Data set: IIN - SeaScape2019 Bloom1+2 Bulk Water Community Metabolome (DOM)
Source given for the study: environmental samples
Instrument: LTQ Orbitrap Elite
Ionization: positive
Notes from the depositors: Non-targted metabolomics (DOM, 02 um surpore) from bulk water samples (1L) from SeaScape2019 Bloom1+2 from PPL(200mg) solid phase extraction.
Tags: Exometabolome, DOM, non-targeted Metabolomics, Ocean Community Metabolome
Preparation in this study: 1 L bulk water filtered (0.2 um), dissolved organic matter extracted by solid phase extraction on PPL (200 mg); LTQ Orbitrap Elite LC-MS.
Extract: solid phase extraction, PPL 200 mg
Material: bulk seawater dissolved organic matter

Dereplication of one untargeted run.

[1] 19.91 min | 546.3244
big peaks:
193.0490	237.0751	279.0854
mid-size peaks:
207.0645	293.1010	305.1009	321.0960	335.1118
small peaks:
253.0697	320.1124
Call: No annotation.

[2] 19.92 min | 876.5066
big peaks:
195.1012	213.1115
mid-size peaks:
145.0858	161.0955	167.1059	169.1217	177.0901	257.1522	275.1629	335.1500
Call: Assigned ions: 275.1629 C17H23O3+, 257.1522 C17H21O2+, 213.1115 C11H17O4+, 195.1012 C11H15O3+, 177.0901 C11H13O2+, 161.0955 C11H13O+. Level 3: C47H70O14 | [M+NH4]+ | pectenotoxin 2 or isomer | CC1=CC(C)CC2(C)CCC(O2)C23CCC(C)(CC(O2)C2OC(C)(CC2=O)C(O)C2CCC4(CCCC(O4)C(C)C(=O)OC4CC(C5(O)OCCC(C)C5O)OC4C=C1)O2)O3

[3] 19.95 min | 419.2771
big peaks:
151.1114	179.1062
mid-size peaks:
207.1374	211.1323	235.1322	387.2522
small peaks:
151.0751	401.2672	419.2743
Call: Peaks explained: 387.2522 C24H35O4+, 235.1322 C14H19O3+, 211.1323 C12H19O3+, 207.1374 C13H19O2+, 179.1062 C11H15O2+, 151.1114 C10H15O+. The ion is C25H39O5+.

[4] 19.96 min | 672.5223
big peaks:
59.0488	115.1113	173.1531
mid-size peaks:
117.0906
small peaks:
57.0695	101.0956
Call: Ion C34H74NO11+, likely [M+NH4]+ of C34H70O11; structure open. Class: Organooxygen compounds.
Possible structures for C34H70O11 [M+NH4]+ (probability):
CCCCOC(C)COC(C)COC(C)COC(C)COC(C)COC(C)COC(C)COC(C)COC(C)COC(C)CO: 0.20
CCCCOCC(C)OCC(C)OCC(C)OCC(C)OCC(C)OCC(C)OCC(C)OCC(C)OCC(C)OCC(C)O (in silico): 0.18
not listed: 0.62

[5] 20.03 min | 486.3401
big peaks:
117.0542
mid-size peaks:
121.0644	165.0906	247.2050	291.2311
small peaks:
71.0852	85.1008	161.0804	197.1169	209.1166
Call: The ion is C26H48NO7+.

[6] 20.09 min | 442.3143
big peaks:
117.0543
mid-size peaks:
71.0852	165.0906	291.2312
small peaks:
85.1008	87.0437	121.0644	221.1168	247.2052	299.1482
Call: The ion is C24H44NO6+. Class: Phenol ethers.

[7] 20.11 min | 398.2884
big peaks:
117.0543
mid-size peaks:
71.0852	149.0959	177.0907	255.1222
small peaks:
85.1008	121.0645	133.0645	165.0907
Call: Peaks explained: 255.1222 C13H19O5+, 177.0907 C11H13O2+, 149.0959 C10H13O+, 117.0543 C5H9O3+. The ion is C22H40NO5+. Class: Phenol ethers.

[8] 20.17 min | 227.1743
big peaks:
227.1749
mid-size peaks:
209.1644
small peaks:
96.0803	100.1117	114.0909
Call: Ion C12H23N2O2+, likely [M+H]+ of C12H22N2O2; structure open.
Possible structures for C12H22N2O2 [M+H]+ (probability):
1,8-diazacyclotetradeca-7,14-diene-7,14-diol, OC1=NCCCCCC(O)=NCCCCC1: 0.41
1,8-diazacyclotetradecane-2,7-dione, O=C1CCCCC(=O)NCCCCCCN1: 0.11
6-(3,4,5,6-tetrahydro-2H-azepin-7-ylamino)hexanoic acid, O=C(O)CCCCCNC1=NCCCCC1: 0.06
not listed: 0.42

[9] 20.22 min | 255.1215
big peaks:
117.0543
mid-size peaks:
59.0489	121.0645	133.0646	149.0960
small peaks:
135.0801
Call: The ion is C13H19O5+.

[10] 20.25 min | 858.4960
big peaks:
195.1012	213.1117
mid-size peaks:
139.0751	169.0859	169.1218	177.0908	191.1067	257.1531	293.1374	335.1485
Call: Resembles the [M+NH4]+ spectrum of pectenotoxin 2 (CC1=CC(C)CC2(C)CCC(O2)C23CCC(C)(CC(O2)C2OC(C)(CC2=O)C(O)C2CCC4(CCCC(O4)C(C)C(=O)OC4CC(C5(O)OCCC(C)C5O)OC4C=C1)O2)O3, m/z 876.5104); the precursor differs by -H2O. Ion formula C47H72NO13+. Treat the relationship as a lead only.

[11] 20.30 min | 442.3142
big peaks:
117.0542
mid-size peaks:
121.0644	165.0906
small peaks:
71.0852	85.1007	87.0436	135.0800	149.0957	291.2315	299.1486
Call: The ion is C24H44NO6+. Class: Phenol ethers.

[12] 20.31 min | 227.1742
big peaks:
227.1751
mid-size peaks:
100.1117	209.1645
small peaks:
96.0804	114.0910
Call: Peaks explained: 209.1645 C12H21N2O+, 114.0910 C6H12NO+, 100.1117 C6H14N+, 96.0804 C6H10N+. The ion is C12H23N2O2+.
